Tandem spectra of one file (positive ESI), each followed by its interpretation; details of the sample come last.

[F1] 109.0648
small peaks (up to 5%) at m/z 105.0035, 100.0245, 94.0414, 91.0544, 82.0139, 81.0338, 65.0391, 60.9870, 56.9654, 55.0548 [C4H7+ (C3H2O lost)].
mid-size peaks (5 to 30%) at m/z 97.0078, 80.9930, 78.9974, 69.0339 [C4H5O+ (C3H4 lost)], 53.0392 [C4H5+ (C3H4O lost)].
big peaks (over 30%) at m/z 109.0650 [C7H9O+ precursor], 99.0035, 81.0702 [C6H9+ (CO lost)], 79.0546 [C6H7+ (CH2O lost)], 67.0547 [C5H7+ (C2H2O lost)].
What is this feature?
Composition C7H9O+; not identified further. Estimated probability 1.00.
Candidates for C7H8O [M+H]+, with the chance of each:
- Benzyl alcohol, OCc1ccccc1, p=23%
- something else, p=77%

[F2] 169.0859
small peaks (up to 5%) at m/z 151.0758 [C9H11O2+ (H2O lost)], 141.0913 [C8H13O2+ (CO lost)], 137.0191, 123.1171, 107.9599, 99.0806, 95.0494, 85.0286, 79.0546, 69.0339.
mid-size peaks (5 to 30%) at m/z 169.0863 [C9H13O3+ precursor], 155.0296, 154.9078, 130.9821, 127.0754 [C7H11O2+ (C2H2O lost)], 125.0191, 111.0442 [C6H7O2+ (C3H6O lost)].
big peaks (over 30%) at m/z 123.0806 [C8H11O+ (CH2O2 lost)], 109.0650 [C7H9O+ (C2H4O2 lost)], 81.0702 [C6H9+ (C3H4O3 lost)].
What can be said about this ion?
Likely formula C9H12O3 ([M+H]+, ion C9H13O3+). Estimated probability 0.86.
Candidates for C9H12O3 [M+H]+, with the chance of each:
- 3-methyl-2-(3-oxobutyl)-2H-furan-5-one, CC(=O)CCC1OC(=O)C=C1C, p=18%
- 3,5-dimethyl-5-(2-oxopropyl)furan-2-one, CC(=O)CC1(C)C=C(C)C(=O)O1, p=14%
- CC(=O)CCC1=C(C)COC1=O (in silico), p=7%
- CC(=O)CC1OC(=O)C(C)=C1C (in silico), p=3%
- something else, p=58%

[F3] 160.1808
small peaks (up to 5%) at m/z 145.9900, 143.1546, 133.0348, 127.9794, 115.0148, 90.9478, 89.1074 [C4H13N2+ (C4H9N lost)], 72.9374.
mid-size peaks (5 to 30%) at m/z 160.1812 [C8H22N3+ precursor], 131.9744, 126.1279, 113.9639.
big peaks (over 30%) at m/z 72.0812 [C4H10N+ (C4H12N2 lost)].
Best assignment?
Composition C8H22N3+; not identified further. Likely class: Organonitrogen compounds. Estimated probability 1.00.

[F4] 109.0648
small peaks (up to 5%) at m/z 105.0036, 80.9929, 79.0182, 78.9973, 69.0703, 56.9653.
mid-size peaks (5 to 30%) at m/z 97.0077, 81.0338 [C5H5O+ (C2H4 lost)], 69.0339 [C4H5O+ (C3H4 lost)], 65.0390 [C5H5+ (C2H4O lost)], 55.0548 [C4H7+ (C3H2O lost)], 53.0392 [C4H5+ (C3H4O lost)].
big peaks (over 30%) at m/z 109.0650 [C7H9O+ precursor], 99.0034, 81.0701 [C6H9+ (CO lost)], 79.0545 [C6H7+ (CH2O lost)], 67.0547 [C5H7+ (C2H2O lost)].
Annotation?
Composition C7H9O+; not identified further. Estimated probability 1.00.

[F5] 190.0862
small peaks (up to 5%) at m/z 158.0033, 105.9629, 102.9704.
mid-size peaks (5 to 30%) at m/z 190.0864 [C11H12NO2+ precursor], 143.9970, 84.9599.
big peaks (over 30%) at m/z 130.0653 [C9H8N+ (C2H4O2 lost)].
Best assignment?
Likely formula C11H11NO2 ([M+H]+, ion C11H12NO2+). Estimated probability 0.99.
Candidates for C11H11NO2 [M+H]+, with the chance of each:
- Indole-3-propionic acid, O=C(O)CCc1c[nH]c2ccccc12, p=29%
- something else, p=71%

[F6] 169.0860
small peaks (up to 5%) at m/z 155.9753, 154.9355, 151.0756 [C9H11O2+ (H2O lost)], 145.9667, 141.0914 [C8H13O2+ (CO lost)], 137.0191, 130.9822, 107.9598, 99.0806 [C6H11O+ (C3H2O2 lost)], 84.9600, 83.9301, 79.0545, 69.0340.
mid-size peaks (5 to 30%) at m/z 169.0862 [C9H13O3+ precursor], 155.0297, 154.9079, 127.0755 [C7H11O2+ (C2H2O lost)], 125.0191, 111.0443 [C6H7O2+ (C3H6O lost)].
big peaks (over 30%) at m/z 123.0806 [C8H11O+ (CH2O2 lost)], 109.0650 [C7H9O+ (C2H4O2 lost)], 81.0701 [C6H9+ (C3H4O3 lost)].
Best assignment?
Likely formula C9H12O3 ([M+H]+, ion C9H13O3+). Estimated probability 0.86.
Candidates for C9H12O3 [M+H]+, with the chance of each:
- 3-methyl-2-(3-oxobutyl)-2H-furan-5-one, CC(=O)CCC1OC(=O)C=C1C, p=18%
- 3,5-dimethyl-5-(2-oxopropyl)furan-2-one, CC(=O)CC1(C)C=C(C)C(=O)O1, p=14%
- CC(=O)CCC1=C(C)COC1=O (in silico), p=7%
- CC(=O)CC1OC(=O)C(C)=C1C (in silico), p=3%
- something else, p=58%

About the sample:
MS platform: Q Exactive
Run type: standard
Method: Q Exactive, positive mode
Material: chemical standard
Project: MSMS-Chooser Methods - Q Exactive
